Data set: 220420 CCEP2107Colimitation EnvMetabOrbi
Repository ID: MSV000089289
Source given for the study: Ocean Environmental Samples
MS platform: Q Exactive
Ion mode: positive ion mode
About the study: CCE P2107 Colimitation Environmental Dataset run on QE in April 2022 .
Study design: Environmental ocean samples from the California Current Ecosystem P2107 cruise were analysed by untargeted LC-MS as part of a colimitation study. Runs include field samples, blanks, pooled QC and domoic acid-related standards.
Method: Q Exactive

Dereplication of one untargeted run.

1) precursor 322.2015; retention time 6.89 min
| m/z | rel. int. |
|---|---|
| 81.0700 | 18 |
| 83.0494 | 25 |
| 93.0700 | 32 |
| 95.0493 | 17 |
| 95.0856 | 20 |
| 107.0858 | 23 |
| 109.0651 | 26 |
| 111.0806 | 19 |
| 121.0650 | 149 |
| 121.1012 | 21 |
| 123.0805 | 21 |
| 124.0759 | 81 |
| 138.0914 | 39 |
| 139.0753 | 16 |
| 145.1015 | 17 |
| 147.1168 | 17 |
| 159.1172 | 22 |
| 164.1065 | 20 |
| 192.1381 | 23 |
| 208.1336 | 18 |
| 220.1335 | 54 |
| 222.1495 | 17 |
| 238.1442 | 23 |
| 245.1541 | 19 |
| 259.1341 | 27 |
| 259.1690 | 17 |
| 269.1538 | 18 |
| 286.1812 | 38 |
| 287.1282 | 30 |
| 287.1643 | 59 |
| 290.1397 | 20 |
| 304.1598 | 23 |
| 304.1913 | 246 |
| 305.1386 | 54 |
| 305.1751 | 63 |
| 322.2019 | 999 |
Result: The ion is C18H28NO4+. Estimated probability 1.00.
Peak assignments: 322.2019 = C18H28NO4+ (precursor); 305.1751 = C18H25O4+ (NH3 lost); 304.1913 = C18H26NO3+ (H2O lost); 287.1643 = C18H23O3+ (H2O + NH3 lost); 286.1812 = C18H24NO2+ (2 H2O lost); 269.1538 = C18H21O2+ (2 H2O + NH3 lost); 259.1690 = C17H23O2+ (CH5NO2 lost); 259.1341 = C16H19O3+ (C2H9NO lost); 245.1541 = C16H21O2+ (C2H7NO2 lost); 238.1442 = C13H20NO3+ (C5H8O lost); 222.1495 = C13H20NO2+ (C5H8O2 lost); 220.1335 = C13H18NO2+ (C5H10O2 lost); 208.1336 = C12H18NO2+ (C6H10O2 lost); 192.1381 = C12H18NO+ (C6H10O3 lost); 164.1065 = C10H14NO+ (C8H14O3 lost); 159.1172 = C12H15+ (C6H13NO4 lost); 147.1168 = C11H15+ (C7H13NO4 lost); 145.1015 = C11H13+ (C7H15NO4 lost); 139.0753 = C8H11O2+ (C10H17NO2 lost); 138.0914 = C8H12NO+ (C10H16O3 lost); 124.0759 = C7H10NO+ (C11H18O3 lost); 123.0805 = C8H11O+ (C10H17NO3 lost); 121.1012 = C9H13+; 121.0650 = C8H9O+; 111.0806 = C7H11O+; 109.0651 = C7H9O+; 107.0858 = C8H11+; 95.0856 = C7H11+; 95.0493 = C6H7O+; 93.0700 = C7H9+; 83.0494 = C5H7O+; 81.0700 = C6H9+

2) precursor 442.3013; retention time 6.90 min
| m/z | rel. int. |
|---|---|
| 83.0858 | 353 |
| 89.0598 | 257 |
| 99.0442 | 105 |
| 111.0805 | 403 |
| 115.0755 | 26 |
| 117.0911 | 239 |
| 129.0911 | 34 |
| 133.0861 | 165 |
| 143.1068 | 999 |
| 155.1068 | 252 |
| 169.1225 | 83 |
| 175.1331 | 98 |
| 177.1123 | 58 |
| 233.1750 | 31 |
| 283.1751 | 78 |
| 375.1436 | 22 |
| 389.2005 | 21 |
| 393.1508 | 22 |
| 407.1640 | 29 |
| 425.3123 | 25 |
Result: C20H44NO9+; most likely C20H40O9 as [M+NH4]+. No structure assigned. Estimated probability 0.98.
Peak assignments: 283.1751 = C12H27O7+ (C8H17NO2 lost); 177.1123 = C8H17O4+; 175.1331 = C9H19O3+; 169.1225 = C10H17O2+; 155.1068 = C9H15O2+; 143.1068 = C8H15O2+; 133.0861 = C6H13O3+; 117.0911 = C6H13O2+; 111.0805 = C7H11O+; 99.0442 = C5H7O2+; 89.0598 = C4H9O2+; 83.0858 = C6H11+

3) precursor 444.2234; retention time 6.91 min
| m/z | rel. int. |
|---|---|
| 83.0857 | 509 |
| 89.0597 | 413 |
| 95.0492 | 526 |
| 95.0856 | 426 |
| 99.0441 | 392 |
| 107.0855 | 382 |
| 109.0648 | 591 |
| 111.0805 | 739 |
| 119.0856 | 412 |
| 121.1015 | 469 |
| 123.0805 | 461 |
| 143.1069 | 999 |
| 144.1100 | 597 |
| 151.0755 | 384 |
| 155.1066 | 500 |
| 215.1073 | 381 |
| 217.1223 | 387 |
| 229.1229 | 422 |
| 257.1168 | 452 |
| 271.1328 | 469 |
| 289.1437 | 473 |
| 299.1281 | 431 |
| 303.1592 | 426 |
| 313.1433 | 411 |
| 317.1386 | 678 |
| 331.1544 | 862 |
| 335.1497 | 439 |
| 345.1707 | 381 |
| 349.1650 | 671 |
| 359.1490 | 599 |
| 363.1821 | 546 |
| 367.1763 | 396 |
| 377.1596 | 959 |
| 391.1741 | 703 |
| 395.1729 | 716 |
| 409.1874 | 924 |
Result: C21H34NO9+; most likely C21H30O9 as [M+NH4]+. No structure assigned. Estimated probability 0.94.
Peak assignments: 409.1874 = C21H29O8+ (H2O + NH3 lost); 377.1596 = C20H25O7+ (CH9NO2 lost); 367.1763 = C19H27O7+ (C2H7NO2 lost); 359.1490 = C20H23O6+ (CH11NO3 lost); 349.1650 = C19H25O6+ (C2H9NO3 lost); 345.1707 = C20H25O5+ (CH9NO4 lost); 335.1497 = C18H23O6+ (C3H11NO3 lost); 331.1544 = C19H23O5+ (C2H11NO4 lost); 317.1386 = C18H21O5+ (C3H13NO4 lost); 313.1433 = C19H21O4+ (C2H13NO5 lost); 303.1592 = C18H23O4+ (C3H11NO5 lost); 299.1281 = C18H19O4+ (C3H15NO5 lost); 229.1229 = C15H17O2+; 217.1223 = C14H17O2+; 215.1073 = C14H15O2+; 155.1066 = C9H15O2+; 151.0755 = C9H11O2+; 143.1069 = C8H15O2+; 123.0805 = C8H11O+; 121.1015 = C9H13+; 119.0856 = C9H11+; 111.0805 = C7H11O+; 109.0648 = C7H9O+; 107.0855 = C8H11+; 99.0441 = C5H7O2+; 95.0856 = C7H11+; 95.0492 = C6H7O+; 89.0597 = C4H9O2+; 83.0857 = C6H11+

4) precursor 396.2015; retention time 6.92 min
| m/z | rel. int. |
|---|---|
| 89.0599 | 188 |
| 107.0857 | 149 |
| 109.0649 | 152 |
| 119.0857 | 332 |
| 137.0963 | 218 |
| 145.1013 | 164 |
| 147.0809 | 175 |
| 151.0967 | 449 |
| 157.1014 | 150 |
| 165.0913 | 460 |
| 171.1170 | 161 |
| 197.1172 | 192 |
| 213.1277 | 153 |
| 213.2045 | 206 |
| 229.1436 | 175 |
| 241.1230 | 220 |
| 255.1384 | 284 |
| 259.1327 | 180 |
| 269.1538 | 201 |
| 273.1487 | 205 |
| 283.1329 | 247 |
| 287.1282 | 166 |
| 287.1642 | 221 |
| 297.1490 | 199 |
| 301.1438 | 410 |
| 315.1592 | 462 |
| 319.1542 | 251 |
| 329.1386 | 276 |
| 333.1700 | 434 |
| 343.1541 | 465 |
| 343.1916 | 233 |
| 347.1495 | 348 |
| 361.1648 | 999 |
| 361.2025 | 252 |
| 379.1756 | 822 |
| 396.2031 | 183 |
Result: C20H30NO7+; most likely C20H26O7 as [M+NH4]+. No structure assigned. Estimated probability 0.95.
Peak assignments: 396.2031 = C20H30NO7+ (precursor); 379.1756 = C20H27O7+ (NH3 lost); 361.1648 = C20H25O6+ (H2O + NH3 lost); 347.1495 = C19H23O6+ (CH7NO lost); 343.1541 = C20H23O5+ (2 H2O + NH3 lost); 333.1700 = C19H25O5+ (CH5NO2 lost); 329.1386 = C19H21O5+ (CH9NO2 lost); 319.1542 = C18H23O5+ (C2H7NO2 lost); 315.1592 = C19H23O4+ (CH7NO3 lost); 301.1438 = C18H21O4+ (C2H9NO3 lost); 297.1490 = C19H21O3+ (CH9NO4 lost); 287.1642 = C18H23O3+ (C2H7NO4 lost); 287.1282 = C17H19O4+ (C3H11NO3 lost); 283.1329 = C18H19O3+ (C2H11NO4 lost); 273.1487 = C17H21O3+ (C3H9NO4 lost); 269.1538 = C18H21O2+ (C2H9NO5 lost); 259.1327 = C16H19O3+ (C4H11NO4 lost); 255.1384 = C17H19O2+ (C3H11NO5 lost); 229.1436 = C12H21O4+ (C8H9NO3 lost); 213.1277 = C15H17O+ (C5H13NO6 lost); 197.1172 = C11H17O3+ (C9H13NO4 lost); 171.1170 = C13H15+; 165.0913 = C10H13O2+; 157.1014 = C12H13+; 151.0967 = C6H15O4+; 147.0809 = C10H11O+; 145.1013 = C11H13+; 137.0963 = C9H13O+; 119.0857 = C9H11+; 109.0649 = C7H9O+; 107.0857 = C8H11+; 89.0599 = C4H9O2+

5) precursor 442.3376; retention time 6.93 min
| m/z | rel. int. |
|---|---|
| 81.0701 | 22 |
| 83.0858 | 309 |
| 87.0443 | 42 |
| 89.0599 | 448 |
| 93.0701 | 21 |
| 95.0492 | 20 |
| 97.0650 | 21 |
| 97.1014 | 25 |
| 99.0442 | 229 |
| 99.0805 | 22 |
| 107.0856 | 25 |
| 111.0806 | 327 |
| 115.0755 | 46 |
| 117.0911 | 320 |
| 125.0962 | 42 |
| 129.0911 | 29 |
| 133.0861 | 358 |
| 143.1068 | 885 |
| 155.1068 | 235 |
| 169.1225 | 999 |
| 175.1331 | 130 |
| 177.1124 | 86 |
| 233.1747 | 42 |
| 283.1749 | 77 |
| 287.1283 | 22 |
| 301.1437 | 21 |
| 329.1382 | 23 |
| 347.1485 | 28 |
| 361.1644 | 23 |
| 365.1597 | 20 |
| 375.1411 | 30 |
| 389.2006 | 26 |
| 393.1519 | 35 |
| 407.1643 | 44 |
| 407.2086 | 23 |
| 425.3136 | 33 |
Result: C21H48NO8+; most likely C21H44O8 as [M+NH4]+. No structure assigned. Likely class: Organooxygen compounds. Estimated probability 0.95.
Peak assignments: 283.1749 = C12H27O7+ (C9H21NO lost); 233.1747 = C12H25O4+; 177.1124 = C8H17O4+; 175.1331 = C9H19O3+; 169.1225 = C10H17O2+; 155.1068 = C9H15O2+; 143.1068 = C8H15O2+; 133.0861 = C6H13O3+; 125.0962 = C8H13O+; 117.0911 = C6H13O2+; 115.0755 = C6H11O2+; 111.0806 = C7H11O+; 99.0442 = C5H7O2+; 89.0599 = C4H9O2+; 87.0443 = C4H7O2+; 83.0858 = C6H11+

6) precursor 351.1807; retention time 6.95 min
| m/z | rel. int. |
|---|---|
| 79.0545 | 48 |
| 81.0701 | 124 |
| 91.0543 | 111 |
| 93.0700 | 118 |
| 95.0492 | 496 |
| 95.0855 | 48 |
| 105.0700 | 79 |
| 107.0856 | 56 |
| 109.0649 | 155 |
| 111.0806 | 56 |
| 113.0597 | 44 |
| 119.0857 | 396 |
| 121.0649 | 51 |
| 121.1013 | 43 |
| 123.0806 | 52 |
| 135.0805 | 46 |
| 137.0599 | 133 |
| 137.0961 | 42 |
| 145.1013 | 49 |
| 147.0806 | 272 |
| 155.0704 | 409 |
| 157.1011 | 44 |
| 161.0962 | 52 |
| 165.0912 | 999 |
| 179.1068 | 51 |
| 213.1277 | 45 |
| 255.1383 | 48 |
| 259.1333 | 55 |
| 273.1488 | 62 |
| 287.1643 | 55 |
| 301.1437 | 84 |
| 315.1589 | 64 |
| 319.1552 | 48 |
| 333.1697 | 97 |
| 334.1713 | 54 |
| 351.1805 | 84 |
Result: The ion is C19H27O6+. Estimated probability 1.00.
Peak assignments: 351.1805 = C19H27O6+ (precursor); 333.1697 = C19H25O5+ (H2O lost); 319.1552 = C18H23O5+ (CH4O lost); 315.1589 = C19H23O4+ (2 H2O lost); 301.1437 = C18H21O4+ (CH6O2 lost); 287.1643 = C18H23O3+ (CH2O2 + H2O lost); 273.1488 = C17H21O3+ (C2H6O3 lost); 259.1333 = C16H19O3+ (C3H8O3 lost); 255.1383 = C17H19O2+ (C2H8O4 lost); 213.1277 = C15H17O+ (C4H10O5 lost); 179.1068 = C11H15O2+ (C8H12O4 lost); 165.0912 = C10H13O2+ (C9H14O4 lost); 161.0962 = C11H13O+ (C8H14O5 lost); 157.1011 = C12H13+ (C7H14O6 lost); 155.0704 = C8H11O3+ (C11H16O3 lost); 147.0806 = C10H11O+; 145.1013 = C11H13+; 137.0961 = C9H13O+; 137.0599 = C8H9O2+; 135.0805 = C9H11O+; 123.0806 = C8H11O+; 121.1013 = C9H13+; 121.0649 = C8H9O+; 119.0857 = C9H11+; 113.0597 = C6H9O2+; 111.0806 = C7H11O+; 109.0649 = C7H9O+; 107.0856 = C8H11+; 105.0700 = C8H9+; 95.0855 = C7H11+; 95.0492 = C6H7O+; 93.0700 = C7H9+; 91.0543 = C7H7+; 81.0701 = C6H9+; 79.0545 = C6H7+

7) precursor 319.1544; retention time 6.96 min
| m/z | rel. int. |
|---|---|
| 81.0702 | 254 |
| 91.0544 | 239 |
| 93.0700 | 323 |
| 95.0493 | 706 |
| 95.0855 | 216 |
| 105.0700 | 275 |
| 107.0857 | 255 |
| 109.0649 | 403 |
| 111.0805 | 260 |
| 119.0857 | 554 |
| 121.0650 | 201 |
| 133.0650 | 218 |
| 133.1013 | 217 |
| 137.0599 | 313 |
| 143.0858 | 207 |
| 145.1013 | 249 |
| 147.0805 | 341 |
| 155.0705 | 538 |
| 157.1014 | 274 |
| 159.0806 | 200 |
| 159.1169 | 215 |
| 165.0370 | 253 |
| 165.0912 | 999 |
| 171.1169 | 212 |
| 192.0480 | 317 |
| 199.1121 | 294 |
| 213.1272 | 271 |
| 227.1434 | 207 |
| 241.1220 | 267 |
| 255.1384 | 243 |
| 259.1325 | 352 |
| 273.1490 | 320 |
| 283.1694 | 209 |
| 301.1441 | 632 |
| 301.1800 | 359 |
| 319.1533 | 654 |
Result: The ion is C18H23O5+. Estimated probability 1.00.
Peak assignments: 319.1533 = C18H23O5+ (precursor); 301.1441 = C18H21O4+ (H2O lost); 273.1490 = C17H21O3+ (CH2O2 lost); 259.1325 = C16H19O3+ (C2H4O2 lost); 255.1384 = C17H19O2+ (CH2O2 + H2O lost); 241.1220 = C16H17O2+ (C2H6O3 lost); 227.1434 = C16H19O+ (C2H4O4 lost); 213.1272 = C15H17O+ (C3H6O4 lost); 199.1121 = C14H15O+ (C4H8O4 lost); 171.1169 = C13H15+ (C5H8O5 lost); 165.0912 = C10H13O2+ (C8H10O3 lost); 159.1169 = C12H15+ (C6H8O5 lost); 159.0806 = C11H11O+ (C7H12O4 lost); 157.1014 = C12H13+ (C6H10O5 lost); 155.0705 = C8H11O3+ (C10H12O2 lost); 147.0805 = C10H11O+ (C8H12O4 lost); 145.1013 = C11H13+ (C7H10O5 lost); 143.0858 = C11H11+ (C7H12O5 lost); 137.0599 = C8H9O2+ (C10H14O3 lost); 133.1013 = C10H13+ (C8H10O5 lost); 133.0650 = C9H9O+ (C9H14O4 lost); 121.0650 = C8H9O+ (C10H14O4 lost); 119.0857 = C9H11+; 111.0805 = C7H11O+; 109.0649 = C7H9O+; 107.0857 = C8H11+; 105.0700 = C8H9+; 95.0855 = C7H11+; 95.0493 = C6H7O+; 93.0700 = C7H9+; 91.0544 = C7H7+; 81.0702 = C6H9+

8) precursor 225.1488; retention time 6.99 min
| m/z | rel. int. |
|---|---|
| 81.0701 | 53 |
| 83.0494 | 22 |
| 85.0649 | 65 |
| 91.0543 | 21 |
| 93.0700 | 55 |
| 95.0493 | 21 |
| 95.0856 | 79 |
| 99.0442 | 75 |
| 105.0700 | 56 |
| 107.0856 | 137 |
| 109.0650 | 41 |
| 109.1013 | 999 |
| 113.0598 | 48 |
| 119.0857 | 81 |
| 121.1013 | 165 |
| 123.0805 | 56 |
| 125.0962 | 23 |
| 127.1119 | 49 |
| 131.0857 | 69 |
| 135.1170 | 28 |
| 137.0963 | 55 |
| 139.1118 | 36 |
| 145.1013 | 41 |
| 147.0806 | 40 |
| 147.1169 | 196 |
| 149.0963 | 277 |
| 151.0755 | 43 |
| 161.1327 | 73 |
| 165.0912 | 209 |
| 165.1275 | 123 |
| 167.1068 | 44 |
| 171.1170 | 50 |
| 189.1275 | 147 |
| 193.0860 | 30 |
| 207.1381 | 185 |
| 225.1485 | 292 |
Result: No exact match. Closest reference: 7-methylidene-10-oxo-4-propan-2-ylundec-5-enoic acid, C=C(C=CC(CCC(=O)O)C(C)C)CCC(C)=O ([M+H]+ 253.1798), shifted by -28.0313 (-C2H4). (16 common, 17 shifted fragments) Formula C13H20O3, [M+H]+. The link is tentative.
Peak assignments: 225.1485 = C13H21O3+ (precursor); 207.1381 = C13H19O2+ (H2O lost); 189.1275 = C13H17O+ (2 H2O lost); 171.1170 = C13H15+ (3 H2O lost); 167.1068 = C10H15O2+ (C3H6O lost); 165.1275 = C11H17O+ (C2H4O2 lost); 165.0912 = C10H13O2+ (C3H8O lost); 161.1327 = C12H17+ (CH2O2 + H2O lost); 151.0755 = C9H11O2+ (C4H10O lost); 149.0963 = C10H13O+ (C3H8O2 lost); 147.1169 = C11H15+ (C2H6O3 lost); 147.0806 = C10H11O+ (C3H10O2 lost); 145.1013 = C11H13+ (C2H8O3 lost); 139.1118 = C9H15O+ (C4H6O2 lost); 137.0963 = C9H13O+ (C4H8O2 lost); 135.1170 = C10H15+ (C3H6O3 lost); 131.0857 = C10H11+ (C3H10O3 lost); 127.1119 = C8H15O+ (C5H6O2 lost); 123.0805 = C8H11O+ (C5H10O2 lost); 121.1013 = C9H13+ (C4H8O3 lost); 119.0857 = C9H11+ (C4H10O3 lost); 113.0598 = C6H9O2+ (C7H12O lost); 109.1013 = C8H13+ (C5H8O3 lost); 109.0650 = C7H9O+ (C6H12O2 lost); 107.0856 = C8H11+ (C5H10O3 lost); 105.0700 = C8H9+ (C5H12O3 lost); 99.0442 = C5H7O2+ (C8H14O lost); 95.0856 = C7H11+ (C6H10O3 lost); 95.0493 = C6H7O+ (C7H14O2 lost); 93.0700 = C7H9+ (C6H12O3 lost); 91.0543 = C7H7+ (C6H14O3 lost); 85.0649 = C5H9O+ (C8H12O2 lost); 83.0494 = C5H7O+ (C8H14O2 lost); 81.0701 = C6H9+ (C7H12O3 lost)
